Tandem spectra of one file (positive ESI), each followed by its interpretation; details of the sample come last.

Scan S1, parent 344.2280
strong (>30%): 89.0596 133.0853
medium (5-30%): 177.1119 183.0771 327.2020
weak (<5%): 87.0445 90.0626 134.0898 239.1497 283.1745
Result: Level 3: C14H30O8 | [M+NH4]+ | heptaethylene glycol or isomer | OCCOCCOCCOCCOCCOCCOCCO. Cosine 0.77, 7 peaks. It comes off at 2.8 min.
Annotated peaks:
  133.0853: C6H13O3+
  89.0596: C4H9O2+
  87.0445: C4H7O2+

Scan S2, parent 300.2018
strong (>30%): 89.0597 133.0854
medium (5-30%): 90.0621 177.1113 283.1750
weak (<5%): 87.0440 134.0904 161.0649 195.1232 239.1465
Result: [M+NH4]+ of C12H26O7. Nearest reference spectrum Hexaethylene glycol, OCCOCCOCCOCCOCCOCCO; the fit is partial, so an isomer is as likely. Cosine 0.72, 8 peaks. It comes off at 2.5 min.
Annotated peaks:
  283.1750: C12H27O7+ loss of NH3
  133.0854: C6H13O3+
  89.0597: C4H9O2+
  87.0440: C4H7O2+

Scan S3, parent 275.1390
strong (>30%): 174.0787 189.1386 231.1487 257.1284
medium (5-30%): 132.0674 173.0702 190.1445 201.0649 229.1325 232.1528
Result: Ion C15H19N2O3+, likely [M+H]+ of C15H18N2O3; structure open. Estimated probability 0.85. It comes off at 2.9 min.
Annotated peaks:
  257.1284: C15H17N2O2+ loss of H2O
  231.1487: C14H19N2O+ loss of CO2
  229.1325: C14H17N2O+ loss of CH2O2
  201.0649: C11H9N2O2+ loss of C4H10O
  189.1386: C12H17N2+ loss of C3H2O3
  174.0787: C10H10N2O+•
  173.0702: C10H9N2O+
  132.0674: C8H8N2+•

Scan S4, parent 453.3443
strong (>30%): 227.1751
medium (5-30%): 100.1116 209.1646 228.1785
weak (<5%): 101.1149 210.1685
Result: Composition C24H45N4O4+; not identified further. Estimated probability 0.91. It comes off at 1.9 min.
Annotated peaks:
  227.1751: C12H23N2O2+
  209.1646: C12H21N2O+
  100.1116: C6H14N+

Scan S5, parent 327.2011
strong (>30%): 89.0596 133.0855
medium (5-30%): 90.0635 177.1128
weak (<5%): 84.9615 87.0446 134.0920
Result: C14H30O8, seen as [M+H]+; assigned to heptaethylene glycol, OCCOCCOCCOCCOCCOCCOCCO. Estimated probability 0.99. It comes off at 2.8 min.
Annotated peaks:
  177.1128: C8H17O4+
  133.0855: C6H13O3+
  89.0596: C4H9O2+
Candidates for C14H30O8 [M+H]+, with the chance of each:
  heptaethylene glycol, OCCOCCOCCOCCOCCOCCOCCO, p=0.99
  not listed, p=0.01

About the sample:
Source given for the study: Marine Sediment
MS platform: impact
Study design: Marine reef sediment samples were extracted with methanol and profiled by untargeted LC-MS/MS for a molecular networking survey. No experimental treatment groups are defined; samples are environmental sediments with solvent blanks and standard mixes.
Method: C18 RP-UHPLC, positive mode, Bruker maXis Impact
Material: marine reef sediment
Extract: 50% methanol
Study: SEED Sediment Samples Dec 2018
